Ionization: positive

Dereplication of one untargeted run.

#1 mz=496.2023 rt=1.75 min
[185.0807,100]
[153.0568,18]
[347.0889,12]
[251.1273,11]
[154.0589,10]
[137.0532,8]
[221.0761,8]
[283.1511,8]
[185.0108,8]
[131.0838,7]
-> Likely formula C20H30O13 ([M+NH4]+, ion C20H34NO13+). Confidence 0.92.
Fragment ions: 251.1273 = C14H19O4+; 185.0807 = C9H13O4+; 153.0568 = C11H7N+•

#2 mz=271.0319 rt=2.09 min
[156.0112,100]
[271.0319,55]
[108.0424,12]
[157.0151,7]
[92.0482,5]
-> [M+H]+ of sulfamethizole (C9H10N4O2S2); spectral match. c1(C)nnc(NS(=O)(=O)c2ccc(N)cc2)s1. Class: Benzene and substituted derivatives.
Fragment ions: 271.0319 = C9H11N4O2S2+ (precursor); 156.0112 = C6H6NO2S+ from *S(=O)(=O)c1ccc(N)cc1; 108.0424 = C4H4N4+•

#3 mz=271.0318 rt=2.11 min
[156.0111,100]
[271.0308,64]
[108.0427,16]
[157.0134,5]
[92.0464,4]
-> [M+H]+, C9H10N4O2S2, c1cc(S(=O)(=O)Nc2nnc(C)s2)ccc1N, sulfamethizole [level 2] Isomers are not excluded. Compound class: Benzenoids > Benzene and substituted derivatives.
Fragment ions: 271.0308 = C9H11N4O2S2+ (precursor); 156.0111 = C6H6NO2S+ from *S(=O)(=O)c1ccc(N)cc1; 108.0427 = C4H4N4+•

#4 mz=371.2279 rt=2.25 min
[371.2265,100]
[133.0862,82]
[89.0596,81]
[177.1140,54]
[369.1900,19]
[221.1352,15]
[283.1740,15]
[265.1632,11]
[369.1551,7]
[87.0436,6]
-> Ion formula C16H35O9+; adduct and structure open. Confidence 0.94.
Fragment ions: 371.2265 = C16H35O9+ (precursor); 283.1740 = C12H27O7+; 265.1632 = C12H25O6+; 133.0862 = C6H13O3+; 89.0596 = C4H9O2+; 87.0436 = C4H7O2+

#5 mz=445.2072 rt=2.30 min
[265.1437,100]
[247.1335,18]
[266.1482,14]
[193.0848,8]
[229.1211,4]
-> [M+H]+ of C21H32O10; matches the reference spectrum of C(=CC1(O)C2(C)COC1(C)CC(OC1OC(CO)C(O)C(O)C1O)C2)C(C)=CC(=O)O. No standard was run, so an isomer is possible. Compound class: Prenol lipids.
Fragment ions: 265.1437 = C15H21O4+; 247.1335 = C15H19O3+; 229.1211 = C15H17O2+; 193.0848 = C11H13O3+

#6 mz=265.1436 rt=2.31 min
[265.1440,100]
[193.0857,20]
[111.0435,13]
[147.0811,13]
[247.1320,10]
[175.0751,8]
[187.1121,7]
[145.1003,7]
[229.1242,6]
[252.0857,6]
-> Ion formula C15H21O4+; adduct and structure open. Confidence 1.00.
Candidates for C15H20O4 [M+H]+, with the chance of each: 0.16 Coronopilin, C=C1C(=O)OC2C1CCC(C)C1(O)CCC(=O)C21C; 0.11 Michelenolide, C=C1C(=O)OC2C1CCC1(C)OC1CCC1(C)OC21; 0.06 C=C1C(=O)OC2C1CC(=O)C(C)C1CCC(C)C12O; 0.67 something else
Fragment ions: 265.1440 = C15H21O4+ (precursor); 247.1320 = C15H19O3+; 193.0857 = C11H13O3+; 187.1121 = C13H15O+; 175.0751 = C11H11O2+; 147.0811 = C10H11O+; 145.1003 = C11H13+; 111.0435 = C6H7O2+

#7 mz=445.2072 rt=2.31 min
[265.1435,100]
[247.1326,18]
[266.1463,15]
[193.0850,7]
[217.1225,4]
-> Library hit: CC(C=CC1(O)C2(C)COC1(C)CC(OC1OC(CO)C(O)C(O)C1O)C2)=CC(=O)O; C21H32O10; [M+H]+. No standard was run, so an isomer is possible. (Lipids and lipid-like molecules > Prenol lipids).
Fragment ions: 265.1435 = C15H21O4+; 247.1326 = C15H19O3+; 217.1225 = C14H17O2+; 193.0850 = C11H13O3+

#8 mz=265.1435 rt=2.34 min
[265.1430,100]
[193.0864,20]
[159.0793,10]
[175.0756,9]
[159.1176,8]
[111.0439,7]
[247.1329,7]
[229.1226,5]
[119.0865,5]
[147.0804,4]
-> Ion formula C15H21O4+; adduct and structure open. Confidence 1.00.
Fragment ions: 265.1430 = C15H21O4+ (precursor); 247.1329 = C15H19O3+; 229.1226 = C15H17O2+; 193.0864 = C11H13O3+; 175.0756 = C11H11O2+; 159.0793 = C11H11O+; 147.0804 = C10H11O+; 111.0439 = C6H7O2+

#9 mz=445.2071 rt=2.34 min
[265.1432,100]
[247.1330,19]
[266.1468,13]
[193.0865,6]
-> Level 2: C21H32O10 | [M+H]+ | CC(C=CC1(O)C2(C)COC1(C)CC(OC1OC(CO)C(O)C(O)C1O)C2)=CC(=O)O A positional isomer or stereoisomer could give the same spectrum. Class: Prenol lipids.
Fragment ions: 265.1432 = C15H21O4+; 247.1330 = C15H19O3+; 193.0865 = C11H13O3+

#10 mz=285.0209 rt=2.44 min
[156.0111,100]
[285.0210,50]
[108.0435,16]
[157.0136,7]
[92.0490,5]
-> [M+H]+ of C10H9ClN4O2S: Sulfachloropyridazine, Nc1ccc(S(=O)(=O)Nc2ccc(Cl)nn2)cc1. Class: Benzene and substituted derivatives. Confidence 0.91.
Candidates for C10H9ClN4O2S [M+H]+, with the chance of each: 0.91 Sulfachloropyridazine, Nc1ccc(S(=O)(=O)Nc2ccc(Cl)nn2)cc1; 0.04 Sulfaclozine, Nc1ccc(S(=O)(=O)Nc2cncc(Cl)n2)cc1; 0.05 something else
Fragment ions: 285.0210 = C10H10ClN4O2S+ (precursor); 156.0111 = C6H6NO2S+ from *S(=O)(=O)c1ccc(N)cc1; 108.0435 = C6H6NO+; 92.0490 = C6H6N+ from *c1ccc(N)cc1

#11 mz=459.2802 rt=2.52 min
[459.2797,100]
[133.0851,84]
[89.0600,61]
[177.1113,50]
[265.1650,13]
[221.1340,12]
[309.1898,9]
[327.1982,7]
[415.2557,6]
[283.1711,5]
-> [M+H]+ of C20H42O11: decaethylene glycol, OCCOCCOCCOCCOCCOCCOCCOCCOCCOCCO. Class: Organooxygen compounds. Confidence 0.91.
Candidates for C20H42O11 [M+H]+, with the chance of each: 0.91 decaethylene glycol, OCCOCCOCCOCCOCCOCCOCCOCCOCCOCCO; 0.09 something else
Fragment ions: 459.2797 = C20H43O11+ (precursor); 309.1898 = C14H29O7+ from *CCOCCOCCOCCOCCOCCOCCO; 265.1650 = C12H25O6+ from *CCOCCOCCOCCOCCOCCO; 177.1113 = C8H17O4+ from *CCOCCOCCOCCO; 133.0851 = C6H13O3+ from *CCOCCOCCO; 89.0600 = C4H9O2+ from *CCOCCO

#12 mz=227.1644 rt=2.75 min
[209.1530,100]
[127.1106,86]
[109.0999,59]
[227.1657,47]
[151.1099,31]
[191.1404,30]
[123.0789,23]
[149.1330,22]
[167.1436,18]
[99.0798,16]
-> Likely formula C13H22O3 ([M+H]+, ion C13H23O3+). Confidence 0.95.
Fragment ions: 227.1657 = C13H23O3+ (precursor); 209.1530 = C13H21O2+; 167.1436 = C11H19O+; 149.1330 = C11H17+; 127.1106 = C8H15O+; 99.0798 = C6H11O+

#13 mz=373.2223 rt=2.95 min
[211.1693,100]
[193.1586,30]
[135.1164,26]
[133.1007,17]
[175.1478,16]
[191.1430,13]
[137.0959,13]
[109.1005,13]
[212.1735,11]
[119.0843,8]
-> Ion formula C19H33O7+; adduct and structure open. Class: Fatty Acyls. Confidence 1.00.
Fragment ions: 211.1693 = C13H23O2+; 193.1586 = C13H21O+; 191.1430 = C13H19O+; 175.1478 = C13H19+; 137.0959 = C9H13O+; 135.1164 = C10H15+; 133.1007 = C10H13+; 109.1005 = C8H13+

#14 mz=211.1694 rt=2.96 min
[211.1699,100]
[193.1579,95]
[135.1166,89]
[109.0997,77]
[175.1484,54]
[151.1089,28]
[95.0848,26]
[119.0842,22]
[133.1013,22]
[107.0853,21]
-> Ion formula C13H23O2+; adduct and structure open. May be an in-source fragment. Confidence 1.00.
Fragment ions: 211.1699 = C13H23O2+ (precursor); 193.1579 = C13H21O+; 175.1484 = C13H19+; 135.1166 = C10H15+; 133.1013 = C10H13+; 107.0853 = C8H11+; 95.0848 = C7H11+

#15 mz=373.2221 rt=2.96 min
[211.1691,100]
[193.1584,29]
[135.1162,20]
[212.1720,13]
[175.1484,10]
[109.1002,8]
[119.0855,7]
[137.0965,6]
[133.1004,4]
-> Ion formula C19H33O7+; adduct and structure open. Class: Fatty Acyls. Confidence 1.00.
Fragment ions: 211.1691 = C13H23O2+; 193.1584 = C13H21O+; 175.1484 = C13H19+; 137.0965 = C9H13O+; 135.1162 = C10H15+; 133.1004 = C10H13+; 119.0855 = C9H11+; 109.1002 = C8H13+

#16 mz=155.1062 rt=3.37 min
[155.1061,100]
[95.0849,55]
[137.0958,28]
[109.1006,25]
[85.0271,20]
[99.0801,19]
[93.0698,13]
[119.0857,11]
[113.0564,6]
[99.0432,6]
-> Ion formula C9H15O2+; adduct and structure open. Confidence 1.00.
Fragment ions: 155.1061 = C9H15O2+ (precursor); 137.0958 = C9H13O+; 119.0857 = C9H11+; 109.1006 = C8H13+; 99.0801 = C6H11O+; 99.0432 = C5H7O2+; 95.0849 = C7H11+; 93.0698 = C7H9+

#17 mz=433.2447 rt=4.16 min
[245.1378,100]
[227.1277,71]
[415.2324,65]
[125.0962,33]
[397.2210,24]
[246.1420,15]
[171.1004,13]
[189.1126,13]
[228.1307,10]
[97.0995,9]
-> Ion formula probably C21H37O9+.
Fragment ions: 415.2324 = C21H35O8+; 397.2210 = C21H33O7+; 245.1378 = C12H21O5+; 227.1277 = C12H19O4+; 189.1126 = C9H17O4+; 171.1004 = C9H15O3+; 125.0962 = C8H13O+

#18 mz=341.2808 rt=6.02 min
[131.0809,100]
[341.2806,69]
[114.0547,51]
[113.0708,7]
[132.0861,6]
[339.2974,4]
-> Likely formula C19H36N2O3 ([M+H]+, ion C19H37N2O3+). Confidence 0.91.
Candidates for C19H36N2O3 [M+H]+, with the chance of each: 0.16 CCCCCCCCCCCCCC(=O)NCCN1CCOC1=O (in silico); 0.84 something else
Fragment ions: 341.2806 = C19H37N2O3+ (precursor); 131.0809 = C5H11N2O2+; 114.0547 = C5H8NO2+; 113.0708 = C5H9N2O+

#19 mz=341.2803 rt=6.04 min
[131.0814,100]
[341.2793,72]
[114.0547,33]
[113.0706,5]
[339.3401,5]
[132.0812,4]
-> Likely formula C19H36N2O3 ([M+H]+, ion C19H37N2O3+). Confidence 0.93.
Candidates for C19H36N2O3 [M+H]+, with the chance of each: 0.16 CCCCCCCCCCCCCC(=O)NCCN1CCOC1=O (in silico); 0.84 something else
Fragment ions: 341.2793 = C19H37N2O3+ (precursor); 132.0812 = C9H10N+; 131.0814 = C5H11N2O2+; 114.0547 = C5H8NO2+; 113.0706 = C5H9N2O+

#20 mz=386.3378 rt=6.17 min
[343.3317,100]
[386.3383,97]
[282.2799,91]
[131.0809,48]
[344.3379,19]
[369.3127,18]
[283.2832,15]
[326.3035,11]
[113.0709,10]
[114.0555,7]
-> Likely formula C21H43N3O3 ([M+H]+, ion C21H44N3O3+). Confidence 0.98.
Candidates for C21H43N3O3 [M+H]+, with the chance of each: 0.21 CCCCCCCCCCCCCCCC(=O)NCCN(CCO)C(N)=O (in silico); 0.79 something else
Fragment ions: 386.3383 = C21H44N3O3+ (precursor); 343.3317 = C20H43N2O2+; 326.3035 = C20H40NO2+; 282.2799 = C18H36NO+; 131.0809 = C5H11N2O2+; 114.0555 = C5H8NO2+; 113.0709 = C5H9N2O+

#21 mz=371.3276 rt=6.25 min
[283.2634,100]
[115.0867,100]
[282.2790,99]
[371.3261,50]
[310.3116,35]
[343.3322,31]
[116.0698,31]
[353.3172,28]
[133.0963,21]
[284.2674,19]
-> Ion formula C21H43N2O3+; adduct and structure open. Confidence 1.00.
Fragment ions: 371.3261 = C21H43N2O3+ (precursor); 353.3172 = C21H41N2O2+; 343.3322 = C20H43N2O2+; 283.2634 = C18H35O2+; 282.2790 = C18H36NO+; 133.0963 = C5H13N2O2+; 116.0698 = C5H10NO2+; 115.0867 = C5H11N2O+

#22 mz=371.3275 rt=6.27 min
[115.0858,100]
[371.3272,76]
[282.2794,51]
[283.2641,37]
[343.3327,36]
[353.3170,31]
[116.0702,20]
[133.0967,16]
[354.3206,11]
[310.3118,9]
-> Ion formula C21H43N2O3+; adduct and structure open. Confidence 1.00.
Fragment ions: 371.3272 = C21H43N2O3+ (precursor); 353.3170 = C21H41N2O2+; 343.3327 = C20H43N2O2+; 282.2794 = C18H36NO+; 133.0967 = C5H13N2O2+; 116.0702 = C5H10NO2+; 115.0858 = C5H11N2O+

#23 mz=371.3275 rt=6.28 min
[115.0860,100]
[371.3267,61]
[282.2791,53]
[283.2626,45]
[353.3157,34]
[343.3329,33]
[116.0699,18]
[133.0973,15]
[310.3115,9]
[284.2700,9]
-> Ion formula C21H43N2O3+; adduct and structure open. Confidence 1.00.
Fragment ions: 371.3267 = C21H43N2O3+ (precursor); 353.3157 = C21H41N2O2+; 343.3329 = C20H43N2O2+; 283.2626 = C18H35O2+; 282.2791 = C18H36NO+; 133.0973 = C5H13N2O2+; 116.0699 = C5H10NO2+; 115.0860 = C5H11N2O+

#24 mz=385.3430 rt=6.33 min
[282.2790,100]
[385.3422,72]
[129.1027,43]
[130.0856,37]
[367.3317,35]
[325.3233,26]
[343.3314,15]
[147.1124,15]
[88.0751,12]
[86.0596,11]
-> Likely formula C22H44N2O3 ([M+H]+, ion C22H45N2O3+). Class: Carboxylic acids and derivatives. Confidence 0.97.
Candidates for C22H44N2O3 [M+H]+, with the chance of each: 0.16 CCCCCCCCCCCCCCCC(=O)NCCN(CCO)C(C)=O (in silico); 0.84 something else
Fragment ions: 385.3422 = C22H45N2O3+ (precursor); 367.3317 = C22H43N2O2+; 343.3314 = C20H43N2O2+; 282.2790 = C18H36NO+; 147.1124 = C6H15N2O2+; 130.0856 = C6H12NO2+; 129.1027 = C6H13N2O+; 88.0751 = C4H10NO+; 86.0596 = C4H8NO+

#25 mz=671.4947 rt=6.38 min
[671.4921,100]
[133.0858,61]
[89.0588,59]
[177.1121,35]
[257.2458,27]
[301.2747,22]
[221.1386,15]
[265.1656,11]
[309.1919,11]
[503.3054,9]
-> Likely formula C34H70O12 ([M+H]+, ion C34H71O12+). Class: Organooxygen compounds. Confidence 0.96.
Candidates for C34H70O12 [M+H]+, with the chance of each: 0.45 CCCCCCCCCCCCOCCOCCOCCOCCOCCOCCOCCOCCOCCOCCOCCO; 0.55 something else
Fragment ions: 671.4921 = C34H71O12+ (precursor); 503.3054 = C22H47O12+; 221.1386 = C10H21O5+; 177.1121 = C8H17O4+; 133.0858 = C6H13O3+; 89.0588 = C4H9O2+

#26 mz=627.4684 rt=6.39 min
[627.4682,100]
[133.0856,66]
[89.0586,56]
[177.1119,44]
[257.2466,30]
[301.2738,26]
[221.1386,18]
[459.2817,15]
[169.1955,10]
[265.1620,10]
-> Likely formula C32H66O11 ([M+H]+, ion C32H67O11+). Class: Organooxygen compounds. Confidence 0.98.
Candidates for C32H66O11 [M+H]+, with the chance of each: 0.46 CCCCCCCCCCCCOCCOCCOCCOCCOCCOCCOCCOCCOCCOCCO; 0.54 something else
Fragment ions: 627.4682 = C32H67O11+ (precursor); 301.2738 = C18H37O3+; 257.2466 = C16H33O2+; 221.1386 = C10H21O5+; 177.1119 = C8H17O4+; 169.1955 = C12H25+; 133.0856 = C6H13O3+; 89.0586 = C4H9O2+

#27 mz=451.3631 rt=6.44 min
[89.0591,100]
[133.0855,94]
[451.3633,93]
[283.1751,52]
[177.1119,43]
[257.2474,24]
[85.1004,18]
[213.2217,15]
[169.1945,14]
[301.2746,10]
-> Level 3: related to the [M+H]+ ion of Laureth-5, CCCCCCCCCCCCOCCOCCOCCOCCOCCO, with +C2H4O (+44.0262 Da). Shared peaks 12, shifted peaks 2. That gives C24H50O7 ([M+H]+). Treat the relationship as a lead only.
Fragment ions: 451.3633 = C24H51O7+ (precursor); 283.1751 = C12H27O7+; 213.2217 = C14H29O+; 169.1945 = C12H25+; 85.1004 = C6H13+

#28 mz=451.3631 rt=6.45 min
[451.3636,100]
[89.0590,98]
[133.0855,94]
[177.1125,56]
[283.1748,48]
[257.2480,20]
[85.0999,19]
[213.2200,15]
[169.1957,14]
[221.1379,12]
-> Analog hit: Laureth-5 | CCCCCCCCCCCCOCCOCCOCCOCCOCCO | [M+H]+ | delta +44.0262 | +C2H4O. 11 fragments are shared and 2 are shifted. Formula C24H50O7, [M+H]+. The formula is firmer than the structure.
Fragment ions: 451.3636 = C24H51O7+ (precursor); 283.1748 = C12H27O7+; 213.2200 = C14H29O+; 169.1957 = C12H25+

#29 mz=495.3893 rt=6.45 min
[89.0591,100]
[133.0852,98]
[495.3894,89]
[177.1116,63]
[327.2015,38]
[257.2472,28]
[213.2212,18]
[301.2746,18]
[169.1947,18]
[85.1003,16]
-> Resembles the [M+H]+ spectrum of Laureth-5 (CCCCCCCCCCCCOCCOCCOCCOCCOCCO, m/z 407.3367); the precursor differs by +C4H8O2. (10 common, 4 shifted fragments) So [M+H]+ of C26H54O8. The formula is firmer than the structure.
Fragment ions: 495.3894 = C26H55O8+ (precursor); 327.2015 = C14H31O8+; 257.2472 = C16H33O2+; 177.1116 = C8H17O4+; 169.1947 = C12H25+; 133.0852 = C6H13O3+; 89.0591 = C4H9O2+; 85.1003 = C6H13+

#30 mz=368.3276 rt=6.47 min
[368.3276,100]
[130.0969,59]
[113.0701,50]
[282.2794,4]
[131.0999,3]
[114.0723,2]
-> Likely formula C21H41N3O2 ([M+H]+, ion C21H42N3O2+). Confidence 0.94.
Candidates for C21H41N3O2 [M+H]+, with the chance of each: 0.24 CCCCCCCCCCCCCCCC(=O)NCCN1CCNC1=O (in silico); 0.76 something else
Fragment ions: 368.3276 = C21H42N3O2+ (precursor); 282.2794 = C18H36NO+; 130.0969 = C5H12N3O+; 113.0701 = C5H9N2O+

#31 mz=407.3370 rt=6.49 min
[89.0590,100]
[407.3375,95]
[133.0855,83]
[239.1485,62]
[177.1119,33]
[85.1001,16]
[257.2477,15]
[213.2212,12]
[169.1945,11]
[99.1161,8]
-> Laureth-5, C22H46O6, [M+H]+, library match (level 2). SMILES CCCCCCCCCCCCOCCOCCOCCOCCOCCO Chain, branch and double-bond positions are not determined.
Fragment ions: 407.3375 = C22H47O6+ (precursor); 239.1485 = C10H23O6+; 169.1945 = C12H25+; 99.1161 = C7H15+; 85.1001 = C6H13+

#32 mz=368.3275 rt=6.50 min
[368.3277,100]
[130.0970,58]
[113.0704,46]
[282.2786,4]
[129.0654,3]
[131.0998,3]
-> Likely formula C21H41N3O2 ([M+H]+, ion C21H42N3O2+). Confidence 0.94.
Candidates for C21H41N3O2 [M+H]+, with the chance of each: 0.24 CCCCCCCCCCCCCCCC(=O)NCCN1CCNC1=O (in silico); 0.76 something else
Fragment ions: 368.3277 = C21H42N3O2+ (precursor); 282.2786 = C18H36NO+; 130.0970 = C5H12N3O+; 129.0654 = C5H9N2O2+; 113.0704 = C5H9N2O+

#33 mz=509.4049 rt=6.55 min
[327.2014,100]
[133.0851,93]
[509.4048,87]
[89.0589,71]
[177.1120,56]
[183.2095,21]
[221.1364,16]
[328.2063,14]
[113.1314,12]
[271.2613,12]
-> Likely formula C27H56O8 ([M+H]+, ion C27H57O8+). Confidence 0.90.
Candidates for C27H56O8 [M+H]+, with the chance of each: 0.27 CCCCCCCCCCCCCOCCOCCOCCOCCOCCOCCOCCO; 0.11 CC(C)CCCCCCCCCCOCCOCCOCCOCCOCCOCCOCCO; 0.62 something else
Fragment ions: 509.4048 = C27H57O8+ (precursor); 327.2014 = C14H31O8+; 183.2095 = C13H27+; 113.1314 = C8H17+

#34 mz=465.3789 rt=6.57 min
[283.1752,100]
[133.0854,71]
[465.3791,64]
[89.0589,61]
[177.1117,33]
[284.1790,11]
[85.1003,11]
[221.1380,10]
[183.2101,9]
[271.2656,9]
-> Likely formula C25H52O7 ([M+H]+, ion C25H53O7+). Confidence 0.99.
Candidates for C25H52O7 [M+H]+, with the chance of each: 0.34 CCCCCCCCCCCCCOCCOCCOCCOCCOCCOCCO; 0.13 CC(C)CCCCCCCCCCOCCOCCOCCOCCOCCOCCO; 0.53 something else
Fragment ions: 465.3791 = C25H53O7+ (precursor); 283.1752 = C12H27O7+; 183.2101 = C13H27+; 85.1003 = C6H13+

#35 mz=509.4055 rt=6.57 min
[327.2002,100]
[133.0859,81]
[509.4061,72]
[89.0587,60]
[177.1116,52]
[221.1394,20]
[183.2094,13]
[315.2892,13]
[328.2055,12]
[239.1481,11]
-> Likely formula C27H56O8 ([M+H]+, ion C27H57O8+). Confidence 0.90.
Candidates for C27H56O8 [M+H]+, with the chance of each: 0.27 CCCCCCCCCCCCCOCCOCCOCCOCCOCCOCCOCCO; 0.11 CC(C)CCCCCCCCCCOCCOCCOCCOCCOCCOCCOCCO; 0.62 something else
Fragment ions: 509.4061 = C27H57O8+ (precursor); 327.2002 = C14H31O8+; 315.2892 = C19H39O3+; 239.1481 = C10H23O6+; 183.2094 = C13H27+

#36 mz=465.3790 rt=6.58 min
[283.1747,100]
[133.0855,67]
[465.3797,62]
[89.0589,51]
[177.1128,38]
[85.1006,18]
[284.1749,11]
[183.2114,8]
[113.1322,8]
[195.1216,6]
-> Likely formula C25H52O7 ([M+H]+, ion C25H53O7+). Confidence 0.99.
Candidates for C25H52O7 [M+H]+, with the chance of each: 0.34 CCCCCCCCCCCCCOCCOCCOCCOCCOCCOCCO; 0.13 CC(C)CCCCCCCCCCOCCOCCOCCOCCOCCOCCO; 0.53 something else
Fragment ions: 465.3797 = C25H53O7+ (precursor); 283.1747 = C12H27O7+; 195.1216 = C8H19O5+; 183.2114 = C13H27+; 113.1322 = C8H17+; 85.1006 = C6H13+

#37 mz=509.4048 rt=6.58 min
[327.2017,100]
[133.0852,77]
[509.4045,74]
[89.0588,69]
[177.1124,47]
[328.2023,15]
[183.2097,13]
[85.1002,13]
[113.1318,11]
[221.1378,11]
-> Likely formula C27H56O8 ([M+H]+, ion C27H57O8+). Confidence 0.90.
Candidates for C27H56O8 [M+H]+, with the chance of each: 0.27 CCCCCCCCCCCCCOCCOCCOCCOCCOCCOCCOCCO; 0.11 CC(C)CCCCCCCCCCOCCOCCOCCOCCOCCOCCOCCO; 0.62 something else
Fragment ions: 509.4045 = C27H57O8+ (precursor); 327.2017 = C14H31O8+; 183.2097 = C13H27+; 113.1318 = C8H17+; 85.1002 = C6H13+

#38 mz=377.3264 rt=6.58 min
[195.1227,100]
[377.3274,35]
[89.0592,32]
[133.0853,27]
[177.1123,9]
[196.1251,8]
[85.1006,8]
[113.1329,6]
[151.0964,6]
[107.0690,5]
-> Ion formula C21H45O5+; adduct and structure open. Class: Organooxygen compounds. Confidence 1.00.
Fragment ions: 377.3274 = C21H45O5+ (precursor); 195.1227 = C8H19O5+; 151.0964 = C6H15O4+; 113.1329 = C8H17+; 85.1006 = C6H13+
